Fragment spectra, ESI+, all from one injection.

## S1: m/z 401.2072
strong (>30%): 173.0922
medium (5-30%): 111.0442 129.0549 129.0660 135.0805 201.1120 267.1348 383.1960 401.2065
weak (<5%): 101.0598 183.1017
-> Ion C22H29N2O5+, likely [M+H]+ of C22H28N2O5; structure open. (p = 0.97). RT 6.9 min.
Fragment ions: 111.0442: C6H7O2+; 129.0549: C6H9O3+; 129.0660: C5H9N2O2+; 135.0805: C9H11O+; 173.0922: C7H13N2O3+; 201.1120: C10H17O4+; 267.1348: C13H19N2O4+ (C9H10O lost); 383.1960: C22H27N2O4+ (H2O lost); 401.2065: C22H29N2O5+ precursor

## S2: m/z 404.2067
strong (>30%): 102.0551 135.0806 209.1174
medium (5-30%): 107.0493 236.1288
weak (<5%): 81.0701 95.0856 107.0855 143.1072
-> Ion C22H30NO6+, likely [M+H]+ of C22H29NO6; structure open. (p = 0.93). RT 6.7 min.
Fragment ions: 102.0551: C4H8NO2+; 107.0493: C7H7O+; 135.0806: C9H11O+; 209.1174: C12H17O3+ (C10H13NO3 lost); 236.1288: C13H18NO3+ (C9H12O3 lost)

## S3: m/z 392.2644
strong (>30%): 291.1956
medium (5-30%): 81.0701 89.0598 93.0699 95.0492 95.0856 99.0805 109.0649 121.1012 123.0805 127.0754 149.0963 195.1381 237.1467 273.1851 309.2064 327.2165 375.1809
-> Ion C19H38NO7+, likely [M+NH4]+ of C19H34O7; structure open. (p = 0.99). RT 7.0 min.
Fragment ions: 81.0701: C6H9+; 89.0598: C4H9O2+; 93.0699: C7H9+; 95.0492: C6H7O+; 95.0856: C7H11+; 99.0805: C6H11O+; 109.0649: C7H9O+; 123.0805: C8H11O+; 127.0754: C7H11O2+; 149.0963: C10H13O+; 195.1381: C12H19O2+ (C7H19NO5 lost); 273.1851: C18H25O2+ (CH13NO5 lost); 291.1956: C18H27O3+ (CH11NO4 lost); 309.2064: C18H29O4+ (CH9NO3 lost); 327.2165: C18H31O5+ (CH7NO2 lost)

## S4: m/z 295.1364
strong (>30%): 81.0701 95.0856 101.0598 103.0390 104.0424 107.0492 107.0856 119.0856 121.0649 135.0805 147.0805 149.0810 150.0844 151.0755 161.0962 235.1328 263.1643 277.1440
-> Composition C16H23O3S+; not identified further. May be an in-source fragment. (p = 0.95). RT 7.6 min.
Fragment ions: 81.0701: C6H9+; 95.0856: C7H11+; 101.0598: C5H9O2+ (C11H14OS lost); 103.0390: C4H7O3+ (C12H16S lost); 107.0492: C7H7O+ (C9H16O2S lost); 107.0856: C8H11+ (C8H12O3S lost); 119.0856: C9H11+ (C7H12O3S lost); 121.0649: C8H9O+ (C8H14O2S lost); 135.0805: C9H11O+ (C7H12O2S lost); 147.0805: C10H11O+ (C6H12O2S lost); 151.0755: C9H11O2+ (C7H12OS lost); 161.0962: C11H13O+ (C5H10O2S lost); 235.1328: C14H19O3+ (C2H4S lost); 263.1643: C16H23O3+ (S lost)

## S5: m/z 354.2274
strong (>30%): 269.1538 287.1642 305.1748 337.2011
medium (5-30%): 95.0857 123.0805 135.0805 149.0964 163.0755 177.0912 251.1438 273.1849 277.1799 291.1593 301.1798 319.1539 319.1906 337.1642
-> Ion C19H32NO5+, likely [M+NH4]+ of C19H28O5; structure open. (p = 0.99). RT 7.9 min.
Fragment ions: 95.0857: C7H11+; 123.0805: C8H11O+; 135.0805: C9H11O+; 149.0964: C10H13O+; 163.0755: C10H11O2+ (C9H21NO3 lost); 177.0912: C11H13O2+ (C8H19NO3 lost); 251.1438: C18H19O+ (CH13NO4 lost); 269.1538: C18H21O2+ (CH11NO3 lost); 273.1849: C18H25O2+ (CH7NO3 lost); 277.1799: C17H25O3+ (C2H7NO2 lost); 287.1642: C18H23O3+ (CH9NO2 lost); 291.1593: C17H23O4+ (C2H9NO lost); 301.1798: C19H25O3+ (2 H2O + NH3 lost); 305.1748: C18H25O4+ (CH7NO lost); 319.1906: C19H27O4+ (H2O + NH3 lost); 337.2011: C19H29O5+ (NH3 lost)

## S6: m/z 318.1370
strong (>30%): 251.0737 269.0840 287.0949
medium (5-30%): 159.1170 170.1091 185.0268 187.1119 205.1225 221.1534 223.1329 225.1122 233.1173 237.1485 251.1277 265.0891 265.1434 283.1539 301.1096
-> Ion C14H24NO5S+, likely [M+NH4]+ of C14H20O5S; structure open. (p = 0.97). RT 6.6 min.
Fragment ions: 159.1170: C12H15+ (C2H9NO5S lost); 170.1091: C13H14+•; 185.0268: C8H9O3S+ (C6H15NO2 lost); 187.1119: C13H15O+ (CH9NO4S lost); 205.1225: C13H17O2+ (CH7NO3S lost); 221.1534: C14H21O2+ (H3NO3S lost); 223.1329: C13H19O3+ (CH5NO2S lost); 225.1122: C12H17O4+ (C2H7NOS lost); 233.1173: C14H17O3+ (H7NO2S lost); 237.1485: C14H21O3+ (H3NO2S lost); 251.0737: C13H15O3S+ (CH9NO2 lost); 251.1277: C14H19O4+ (H5NOS lost); 265.0891: C14H17O3S+ (2 H2O + NH3 lost); 269.0840: C13H17O4S+ (CH7NO lost); 287.0949: C13H19O5S+ (CH5N lost); 301.1096: C14H21O5S+ (NH3 lost)

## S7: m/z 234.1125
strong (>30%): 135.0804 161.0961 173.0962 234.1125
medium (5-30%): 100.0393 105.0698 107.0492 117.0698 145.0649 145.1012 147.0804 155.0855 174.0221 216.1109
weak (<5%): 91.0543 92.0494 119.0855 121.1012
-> Composition C13H16NO3+; not identified further. Class: Phenol ethers. (p = 1.00). RT 8.2 min.
Fragment ions: 91.0543: C7H7+ (C6H9NO3 lost); 92.0494: C6H6N+ (C7H10O3 lost); 100.0393: C4H6NO2+ (C9H10O lost); 105.0698: C8H9+ (C5H7NO3 lost); 107.0492: C7H7O+ (C6H9NO2 lost); 117.0698: C9H9+ (C4H7NO3 lost); 119.0855: C9H11+ (C4H5NO3 lost); 135.0804: C9H11O+ (C4H5NO2 lost); 145.0649: C10H9O+ (C3H7NO2 lost); 145.1012: C11H13+ (C2H3NO3 lost); 147.0804: C10H11O+ (C3H5NO2 lost); 155.0855: C12H11+ (CH5NO3 lost); 161.0961: C11H13O+ (C2H3NO2 lost); 173.0962: C12H13O+ (CH3NO2 lost); 234.1125: C13H16NO3+ precursor

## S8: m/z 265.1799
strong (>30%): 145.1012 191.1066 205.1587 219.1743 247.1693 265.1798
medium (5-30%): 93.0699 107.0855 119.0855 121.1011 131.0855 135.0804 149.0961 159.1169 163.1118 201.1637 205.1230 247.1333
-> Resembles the [M+H]+ spectrum of parthenolide (C=C1C(=O)OC2C1CCC(C)=CCCC1(C)OC21, m/z 249.1485); the precursor differs by +CH4. (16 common, 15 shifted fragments) Likely C16H24O3, observed as [M+H]+. The link is tentative. RT 7.8 min.
Fragment ions: 93.0699: C7H9+ (C9H16O3 lost); 107.0855: C8H11+ (C8H14O3 lost); 119.0855: C9H11+ (C7H14O3 lost); 131.0855: C10H11+ (C6H14O3 lost); 145.1012: C11H13+ (C5H12O3 lost); 149.0961: C10H13O+ (C6H12O2 lost); 159.1169: C12H15+ (C4H10O3 lost); 163.1118: C11H15O+ (C5H10O2 lost); 191.1066: C12H15O2+ (C4H10O lost); 201.1637: C15H21+ (CH2O2 + H2O lost); 205.1230: C13H17O2+ (C3H8O lost); 205.1587: C14H21O+ (C2H4O2 lost); 219.1743: C15H23O+ (CH2O2 lost); 247.1693: C16H23O2+ (H2O lost); 265.1798: C16H25O3+ precursor

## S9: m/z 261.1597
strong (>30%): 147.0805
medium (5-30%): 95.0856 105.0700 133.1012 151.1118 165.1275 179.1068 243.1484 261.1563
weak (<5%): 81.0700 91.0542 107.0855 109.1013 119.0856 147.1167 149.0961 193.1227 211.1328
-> Ion C15H21N2O2+, likely [M+H]+ of C15H20N2O2; structure open. (p = 0.92). RT 7.0 min.
Fragment ions: 81.0700: C6H9+ (C9H12N2O2 lost); 95.0856: C7H11+ (C8H10N2O2 lost); 105.0700: C8H9+ (C7H12N2O2 lost); 109.1013: C8H13+ (C7H8N2O2 lost); 119.0856: C9H11+ (C6H10N2O2 lost); 133.1012: C10H13+ (C5H8N2O2 lost); 147.0805: C10H11O+ (C5H10N2O lost); 149.0961: C10H13O+ (C5H8N2O lost); 151.1118: C10H15O+ (C5H6N2O lost); 165.1275: C11H17O+ (C4H4N2O lost); 179.1068: C11H15O2+ (C4H6N2 lost); 243.1484: C15H19N2O+ (H2O lost)
Ranked candidates for C15H20N2O2 [M+H]+: N-(2-oxopiperidin-3-yl)-4-propan-2-ylbenzamide, CC(C)c1ccc(C(=O)NC2CCCNC2=O)cc1 0.30; N-(2-oxopiperidin-3-yl)-4-propylbenzamide, CCCc1ccc(C(=O)NC2CCCNC2=O)cc1 0.05; none of these 0.65

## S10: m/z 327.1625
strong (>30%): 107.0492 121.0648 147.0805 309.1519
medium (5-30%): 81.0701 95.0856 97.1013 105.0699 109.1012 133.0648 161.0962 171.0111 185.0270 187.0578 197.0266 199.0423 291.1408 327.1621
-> Best ion formula, uncertain: C17H27O4S+. (p = 0.76). RT 8.3 min.
Fragment ions: 81.0701: C6H9+; 95.0856: C7H11+; 97.1013: C7H13+; 105.0699: C8H9+; 107.0492: C7H7O+; 109.1012: C8H13+; 121.0648: C8H9O+; 133.0648: C9H9O+ (C8H18O3S lost); 147.0805: C10H11O+ (C7H16O3S lost); 161.0962: C11H13O+ (C6H14O3S lost); 171.0111: C7H7O3S+ (C10H20O lost); 185.0270: C8H9O3S+ (C9H18O lost); 197.0266: C9H9O3S+ (C8H18O lost); 199.0423: C9H11O3S+ (C8H16O lost); 291.1408: C17H23O2S+ (2 H2O lost); 309.1519: C17H25O3S+ (H2O lost); 327.1621: C17H27O4S+ precursor

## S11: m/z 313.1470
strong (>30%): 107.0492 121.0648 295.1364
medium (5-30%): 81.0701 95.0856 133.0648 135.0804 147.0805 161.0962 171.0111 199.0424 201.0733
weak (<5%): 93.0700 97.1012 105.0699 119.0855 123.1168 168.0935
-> Composition C16H25O4S+; not identified further. (p = 0.98). RT 7.5 min.
Fragment ions: 81.0701: C6H9+; 93.0700: C7H9+; 95.0856: C7H11+; 97.1012: C7H13+; 105.0699: C8H9+; 107.0492: C7H7O+; 119.0855: C9H11+ (C7H14O4S lost); 121.0648: C8H9O+ (C8H16O3S lost); 123.1168: C9H15+ (C7H10O4S lost); 133.0648: C9H9O+ (C7H16O3S lost); 135.0804: C9H11O+ (C7H14O3S lost); 147.0805: C10H11O+ (C6H14O3S lost); 161.0962: C11H13O+ (C5H12O3S lost); 171.0111: C7H7O3S+ (C9H18O lost); 199.0424: C9H11O3S+ (C7H14O lost); 201.0733: C13H13S+ (C3H12O4 lost); 295.1364: C16H23O3S+ (H2O lost)

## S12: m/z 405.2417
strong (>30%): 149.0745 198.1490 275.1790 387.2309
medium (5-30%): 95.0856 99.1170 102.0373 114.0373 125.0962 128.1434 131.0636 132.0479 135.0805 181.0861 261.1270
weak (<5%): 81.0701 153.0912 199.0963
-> Ion C19H37N2O5S+, likely [M+H]+ of C19H36N2O5S; structure open. (p = 0.98). RT 8.6 min.
Fragment ions: 81.0701: C6H9+; 95.0856: C7H11+; 99.1170: C7H15+; 102.0373: C4H8NS+; 114.0373: C5H8NS+; 125.0962: C8H13O+; 128.1434: C8H18N+; 131.0636: C5H11N2S+; 132.0479: C5H10NOS+; 135.0805: C9H11O+; 149.0745: C5H13N2OS+; 153.0912: C9H13O2+; 181.0861: C10H13O3+; 198.1490: C11H20NO2+; 199.0963: C10H15O4+; 261.1270: C11H21N2O3S+ (C8H16O2 lost); 275.1790: C13H27N2O2S+ (C6H10O3 lost); 387.2309: C19H35N2O4S+ (H2O lost)
Ranked candidates for C19H36N2O5S [M+H]+: CCCC(CCC)C(=O)SCCNC(=O)CCNC(=O)C(O)C(C)(C)CO (in silico) 0.05; CCCCCCCC(=O)N(CCC(=O)NCCS)C(=O)C(O)C(C)(C)CO 0.04; CCCCCCCC(=O)SCCNC(=O)CCNC(=O)C(O)C(C)(C)CO (in silico) 0.03; none of these 0.88

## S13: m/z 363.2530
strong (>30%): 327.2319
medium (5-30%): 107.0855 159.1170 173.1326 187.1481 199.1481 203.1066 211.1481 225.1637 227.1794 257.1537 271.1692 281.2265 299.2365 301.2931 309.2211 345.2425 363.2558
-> Level 3: related to the [M+H-H2O]+ ion of aphidicolin, CC1(CO)C(O)CCC2(C)C1CCC1CC3CC12CCC3(O)CO, with +C2H2O (+42.0106 Da). (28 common, 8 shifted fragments) That gives C22H35O4+. The link is tentative. RT 8.8 min.
Fragment ions: 107.0855: C8H11+; 159.1170: C12H15+; 173.1326: C13H17+ (C9H18O4 lost); 187.1481: C14H19+ (C8H16O4 lost); 199.1481: C15H19+ (C7H16O4 lost); 227.1794: C17H23+ (C5H12O4 lost); 299.2365: C21H31O+ (CH2O2 + H2O lost); 309.2211: C22H29O+ (3 H2O lost); 327.2319: C22H31O2+ (2 H2O lost); 345.2425: C22H33O3+ (H2O lost); 363.2558: C22H35O4+ precursor

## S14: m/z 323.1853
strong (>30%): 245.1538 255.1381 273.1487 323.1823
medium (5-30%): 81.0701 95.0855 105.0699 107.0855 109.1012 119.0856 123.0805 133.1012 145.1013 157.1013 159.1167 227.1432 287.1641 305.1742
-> Unassigned. RT 8.2 min.

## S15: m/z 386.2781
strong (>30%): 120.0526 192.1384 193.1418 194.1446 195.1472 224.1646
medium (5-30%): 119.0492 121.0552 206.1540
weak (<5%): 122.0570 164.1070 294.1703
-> No annotation. RT 7.9 min.

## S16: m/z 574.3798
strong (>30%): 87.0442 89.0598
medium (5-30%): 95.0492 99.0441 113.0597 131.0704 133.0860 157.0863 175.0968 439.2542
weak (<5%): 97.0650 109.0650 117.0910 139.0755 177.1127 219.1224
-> Ion C26H56NO12+, likely [M+NH4]+ of C26H52O12; structure open. (p = 0.96). RT 6.5 min.
Fragment ions: 87.0442: C4H7O2+; 89.0598: C4H9O2+; 95.0492: C6H7O+; 99.0441: C5H7O2+; 113.0597: C6H9O2+; 117.0910: C6H13O2+; 131.0704: C6H11O3+; 133.0860: C6H13O3+; 157.0863: C8H13O3+; 175.0968: C8H15O4+; 177.1127: C8H17O4+
Ranked candidates for C26H52O12 [M+NH4]+: CCCCOCCOCCOCCOCCOCCOCCOCCOCCOCCOCCOC(C)=O 0.11; none of these 0.89

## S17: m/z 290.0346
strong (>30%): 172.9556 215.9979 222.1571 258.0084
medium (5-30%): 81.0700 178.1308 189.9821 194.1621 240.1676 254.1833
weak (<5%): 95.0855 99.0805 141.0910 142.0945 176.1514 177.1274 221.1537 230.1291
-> Ion C12H14Cl2NO3+, likely [M+H]+ of C12H13Cl2NO3; structure open. Class: Benzene and substituted derivatives. (p = 0.95). RT 7.7 min.
Fragment ions: 81.0700: C6H9+; 99.0805: C6H11O+ (C6H3Cl2NO2 lost); 172.9556: C7H3Cl2O+ (C5H11NO2 lost); 189.9821: C7H6Cl2NO+ (C5H8O2 lost); 215.9979: C9H8Cl2NO+ (C3H6O2 lost); 258.0084: C11H10Cl2NO2+ (CH4O lost)
Ranked candidates for C12H13Cl2NO3 [M+H]+: methyl 3-[(2,4-dichlorobenzoyl)amino]butanoate, COC(=O)CC(C)NC(=O)c1ccc(Cl)cc1Cl 0.10; methyl 3-[(2,6-dichlorobenzoyl)amino]butanoate, COC(=O)CC(C)NC(=O)c1c(Cl)cccc1Cl 0.09; none of these 0.81

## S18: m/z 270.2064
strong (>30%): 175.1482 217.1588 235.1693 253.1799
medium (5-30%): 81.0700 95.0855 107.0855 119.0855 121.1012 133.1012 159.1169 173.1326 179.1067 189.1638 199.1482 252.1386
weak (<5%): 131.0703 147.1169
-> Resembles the [M+NH4]+ spectrum of Oxandrolone (CC12COC(=O)CC1CCC1C2CCC2(C)C1CCC2(C)O, m/z 324.2533); the precursor differs by -C4H6. (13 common, 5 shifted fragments) So [M+NH4]+ of C15H24O3. The link is tentative. RT 8.8 min.
Fragment ions: 81.0700: C6H9+ (C9H19NO3 lost); 95.0855: C7H11+ (C8H17NO3 lost); 107.0855: C8H11+ (C7H17NO3 lost); 119.0855: C9H11+ (C6H17NO3 lost); 133.1012: C10H13+ (C5H15NO3 lost); 159.1169: C12H15+ (C3H13NO3 lost); 175.1482: C13H19+ (C2H9NO3 lost); 199.1482: C15H19+ (H9NO3 lost); 217.1588: C15H21O+ (2 H2O + NH3 lost); 235.1693: C15H23O2+ (H2O + NH3 lost); 253.1799: C15H25O3+ (NH3 lost)

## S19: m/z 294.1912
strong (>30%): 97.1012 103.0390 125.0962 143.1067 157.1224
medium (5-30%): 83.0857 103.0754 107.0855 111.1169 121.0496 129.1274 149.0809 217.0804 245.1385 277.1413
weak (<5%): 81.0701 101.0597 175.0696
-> Ion C13H28NO6+, likely [M+NH4]+ of C13H24O6; structure open. (p = 0.98). RT 7.5 min.
Fragment ions: 83.0857: C6H11+; 97.1012: C7H13+ (C6H15NO6 lost); 103.0390: C4H7O3+ (C9H21NO3 lost); 103.0754: C5H11O2+ (C8H17NO4 lost); 107.0855: C8H11+ (C5H17NO6 lost); 111.1169: C8H15+ (C5H13NO6 lost); 121.0496: C4H9O4+ (C9H19NO2 lost); 125.0962: C8H13O+ (C5H15NO5 lost); 129.1274: C8H17O+ (C5H11NO5 lost); 143.1067: C8H15O2+ (C5H13NO4 lost); 149.0809: C6H13O4+ (C7H15NO2 lost); 157.1224: C9H17O2+ (C4H11NO4 lost); 245.1385: C12H21O5+ (CH7NO lost)

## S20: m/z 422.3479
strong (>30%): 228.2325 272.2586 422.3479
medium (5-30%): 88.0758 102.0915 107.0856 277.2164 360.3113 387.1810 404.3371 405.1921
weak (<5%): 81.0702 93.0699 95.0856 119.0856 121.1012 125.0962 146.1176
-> Best ion formula, uncertain: C22H48NO6+. (p = 0.75). RT 7.6 min.
Fragment ions: 81.0702: C6H9+; 88.0758: C4H10NO+; 93.0699: C7H9+; 95.0856: C7H11+; 102.0915: C5H12NO+; 107.0856: C8H11+; 119.0856: C9H11+; 125.0962: C8H13O+; 146.1176: C7H16NO2+; 228.2325: C14H30NO+ (C8H18O5 lost); 272.2586: C16H34NO2+ (C6H14O4 lost); 360.3113: C20H42NO4+ (C2H6O2 lost); 404.3371: C22H46NO5+ (H2O lost); 422.3479: C22H48NO6+ precursor

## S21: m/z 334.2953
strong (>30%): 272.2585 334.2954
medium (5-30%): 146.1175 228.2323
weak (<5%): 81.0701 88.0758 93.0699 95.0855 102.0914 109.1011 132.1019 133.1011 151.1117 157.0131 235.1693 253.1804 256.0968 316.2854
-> Composition C18H40NO4+; not identified further. (p = 0.97). RT 7.4 min.
Fragment ions: 81.0701: C6H9+; 88.0758: C4H10NO+; 93.0699: C7H9+; 95.0855: C7H11+; 102.0914: C5H12NO+; 109.1011: C8H13+; 132.1019: C6H14NO2+; 146.1175: C7H16NO2+ (C11H24O2 lost); 151.1117: C10H15O+ (C8H25NO3 lost); 228.2323: C14H30NO+ (C4H10O3 lost); 272.2585: C16H34NO2+ (C2H6O2 lost); 316.2854: C18H38NO3+ (H2O lost); 334.2954: C18H40NO4+ precursor

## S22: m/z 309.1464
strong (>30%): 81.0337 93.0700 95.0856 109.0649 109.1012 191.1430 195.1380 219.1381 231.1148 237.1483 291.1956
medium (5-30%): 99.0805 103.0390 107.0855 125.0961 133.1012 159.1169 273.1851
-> Composition C18H22NaO3+; not identified further. This ion alone may not settle the call. (p = 0.91). RT 7.6 min.
Fragment ions: 81.0337: C5H5O+; 93.0700: C7H9+; 95.0856: C7H11+; 99.0805: C6H11O+; 103.0390: C4H7O3+; 107.0855: C8H11+; 109.0649: C7H9O+; 109.1012: C8H13+; 125.0961: C8H13O+ (C10H9NaO2 lost); 133.1012: C10H13+ (C8H9NaO3 lost); 159.1169: C12H15+ (C6H7NaO3 lost); 191.1430: C13H19O+ (C5H3NaO2 lost); 195.1380: C12H19O2+ (C6H3NaO lost); 219.1381: C14H19O2+ (C4H3NaO lost); 237.1483: C14H21O3+ (C4HNa lost)

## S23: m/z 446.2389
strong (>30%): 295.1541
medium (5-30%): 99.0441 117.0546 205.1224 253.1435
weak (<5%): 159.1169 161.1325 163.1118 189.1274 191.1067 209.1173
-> Ion C21H36NO9+, likely [M+NH4]+ of C21H32O9; structure open. (p = 0.98). RT 8.5 min.
Fragment ions: 99.0441: C5H7O2+; 117.0546: C5H9O3+; 159.1169: C12H15+; 189.1274: C13H17O+; 205.1224: C13H17O2+; 209.1173: C12H17O3+; 253.1435: C14H21O4+ (C7H15NO5 lost); 295.1541: C16H23O5+ (C5H13NO4 lost)

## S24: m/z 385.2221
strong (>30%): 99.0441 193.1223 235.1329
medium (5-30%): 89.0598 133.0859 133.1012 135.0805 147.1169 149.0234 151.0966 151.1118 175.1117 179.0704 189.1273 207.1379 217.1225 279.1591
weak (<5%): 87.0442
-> Best ion formula, uncertain: C20H33O7+. (p = 0.82). RT 7.5 min.
Fragment ions: 87.0442: C4H7O2+; 89.0598: C4H9O2+; 99.0441: C5H7O2+; 133.0859: C6H13O3+; 133.1012: C10H13+; 135.0805: C9H11O+; 147.1169: C11H15+; 149.0234: C8H5O3+; 151.0966: C6H15O4+; 151.1118: C10H15O+; 175.1117: C12H15O+; 179.0704: C10H11O3+; 189.1273: C13H17O+ (C7H16O6 lost); 193.1223: C12H17O2+ (C8H16O5 lost); 207.1379: C13H19O2+ (C7H14O5 lost); 235.1329: C14H19O3+ (C6H14O4 lost); 279.1591: C16H23O4+ (C4H10O3 lost)

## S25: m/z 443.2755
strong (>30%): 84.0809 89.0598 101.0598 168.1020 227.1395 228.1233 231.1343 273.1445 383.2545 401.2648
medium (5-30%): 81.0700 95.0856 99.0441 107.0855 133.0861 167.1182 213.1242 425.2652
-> Ion C22H39N2O7+, likely [M+H]+ of C22H38N2O7; structure open. Class: Carboxylic acids and derivatives. (p = 0.85). RT 7.3 min.
Fragment ions: 81.0700: C6H9+; 84.0809: C5H10N+; 89.0598: C4H9O2+; 95.0856: C7H11+; 99.0441: C5H7O2+; 101.0598: C5H9O2+; 107.0855: C8H11+; 133.0861: C6H13O3+; 167.1182: C9H15N2O+; 168.1020: C9H14NO2+; 213.1242: C10H17N2O3+; 227.1395: C11H19N2O3+; 228.1233: C11H18NO4+; 231.1343: C10H19N2O4+; 273.1445: C12H21N2O5+ (C10H18O2 lost); 383.2545: C20H35N2O5+ (C2H4O2 lost); 401.2648: C20H37N2O6+ (C2H2O lost); 425.2652: C22H37N2O6+ (H2O lost)

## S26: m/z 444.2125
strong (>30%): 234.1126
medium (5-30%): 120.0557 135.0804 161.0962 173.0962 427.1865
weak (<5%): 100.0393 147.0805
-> Composition C23H30N3O6+; not identified further. (p = 1.00). RT 8.2 min.
Fragment ions: 120.0557: C6H6N3+; 135.0804: C9H11O+; 147.0805: C10H11O+; 161.0962: C11H13O+; 173.0962: C12H13O+; 234.1126: C13H16NO3+; 427.1865: C23H27N2O6+ (NH3 lost)

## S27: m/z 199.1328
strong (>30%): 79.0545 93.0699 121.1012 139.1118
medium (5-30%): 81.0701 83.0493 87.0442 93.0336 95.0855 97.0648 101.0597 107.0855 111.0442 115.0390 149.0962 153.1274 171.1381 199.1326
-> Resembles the [M+H-H2O]+ spectrum of Sebacic acid (O=C(O)CCCCCCCCC(=O)O, m/z 185.1172); the precursor differs by +CH2. 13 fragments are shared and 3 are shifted. Ion formula C11H19O3+. The formula is firmer than the structure. RT 7.3 min.
Fragment ions: 79.0545: C6H7+ (C5H12O3 lost); 81.0701: C6H9+ (C5H10O3 lost); 83.0493: C5H7O+ (C6H12O2 lost); 93.0699: C7H9+ (C4H10O3 lost); 95.0855: C7H11+ (C4H8O3 lost); 97.0648: C6H9O+ (C5H10O2 lost); 107.0855: C8H11+ (C3H8O3 lost); 139.1118: C9H15O+ (C2H4O2 lost); 149.0962: C10H13O+ (CH6O2 lost); 153.1274: C10H17O+ (CH2O2 lost); 171.1381: C10H19O2+ (CO lost); 199.1326: C11H19O3+ precursor

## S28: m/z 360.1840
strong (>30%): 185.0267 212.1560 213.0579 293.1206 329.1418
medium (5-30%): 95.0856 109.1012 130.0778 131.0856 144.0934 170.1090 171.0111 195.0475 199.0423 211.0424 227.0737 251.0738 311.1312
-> Ion C17H30NO5S+, likely [M+NH4]+ of C17H26O5S; structure open. (p = 0.99). RT 8.9 min.
Fragment ions: 95.0856: C7H11+; 109.1012: C8H13+; 130.0778: C10H10+•; 131.0856: C10H11+; 144.0934: C11H12+•; 170.1090: C13H14+•; 171.0111: C7H7O3S+ (C10H23NO2 lost); 185.0267: C8H9O3S+ (C9H21NO2 lost); 195.0475: C10H11O2S+ (C7H19NO3 lost); 199.0423: C9H11O3S+ (C8H19NO2 lost); 212.1560: C16H20+•; 213.0579: C10H13O3S+ (C7H17NO2 lost); 227.0737: C11H15O3S+ (C6H15NO2 lost); 293.1206: C16H21O3S+ (CH9NO2 lost); 311.1312: C16H23O4S+ (CH7NO lost); 329.1418: C16H25O5S+ (CH5N lost)

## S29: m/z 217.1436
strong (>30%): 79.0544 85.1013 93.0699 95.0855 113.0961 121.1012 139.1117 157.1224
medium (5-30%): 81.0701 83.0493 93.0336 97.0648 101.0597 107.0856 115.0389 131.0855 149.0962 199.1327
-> Composition C11H21O4+; not identified further. (p = 1.00). RT 7.2 min.
Fragment ions: 79.0544: C6H7+ (C5H14O4 lost); 81.0701: C6H9+ (C5H12O4 lost); 83.0493: C5H7O+ (C6H14O3 lost); 85.1013: C6H13+ (C5H8O4 lost); 93.0336: C6H5O+ (C5H16O3 lost); 93.0699: C7H9+ (C4H12O4 lost); 95.0855: C7H11+ (C4H10O4 lost); 97.0648: C6H9O+ (C5H12O3 lost); 101.0597: C5H9O2+ (C6H12O2 lost); 107.0856: C8H11+ (C3H10O4 lost); 113.0961: C7H13O+ (C4H8O3 lost); 115.0389: C5H7O3+ (C6H14O lost); 131.0855: C10H11+ (CH10O4 lost); 139.1117: C9H15O+ (C2H6O3 lost); 149.0962: C10H13O+ (CH8O3 lost); 157.1224: C9H17O2+ (C2H4O2 lost); 199.1327: C11H19O3+ (H2O lost)

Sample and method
Source given for the study: environmental samples
Acquired on: Q Exactive
Study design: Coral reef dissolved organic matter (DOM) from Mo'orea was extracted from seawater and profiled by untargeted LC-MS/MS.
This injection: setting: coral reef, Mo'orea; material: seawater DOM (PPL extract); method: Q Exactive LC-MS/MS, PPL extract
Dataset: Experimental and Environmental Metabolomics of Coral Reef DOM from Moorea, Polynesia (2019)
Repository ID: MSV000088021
